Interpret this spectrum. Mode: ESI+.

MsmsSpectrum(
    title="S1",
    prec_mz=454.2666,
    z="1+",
    data=[(129.102, 1000, "C6H13N2O+"), (84.081, 793, "C5H10N+"), (454.264, 546, "C21H36N5O6+ precursor"), (70.065, 239, "C4H8N+"), (72.081, 135, "C4H10N+"), (116.071, 69, "C5H10NO2+"), (84.045, 62, "C4H6NO+"), (183.113, 53, "C9H15N2O2+"), (339.201, 43), (244.165, 36), (86.096, 32), (110.071, 32), (101.107, 31), (120.081, 24)]
)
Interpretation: Ion C21H36N5O6+, likely [M+H]+ of C21H35N5O6; structure open. Estimated probability 0.94. Retention 196 s.
Ranked candidates for C21H35N5O6 [M+H]+: CC(C)C(NC(=O)C1CCC(=O)N1)C(=O)NC(CCCCN)C(=O)N1CCCC1C(=O)O (in silico) (0.18) | something else (0.82)

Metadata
Source: Homo sapiens
Acquired on: Q Exactive
Sample: treatment: before Trikafta; clinical group: cystic fibrosis
Data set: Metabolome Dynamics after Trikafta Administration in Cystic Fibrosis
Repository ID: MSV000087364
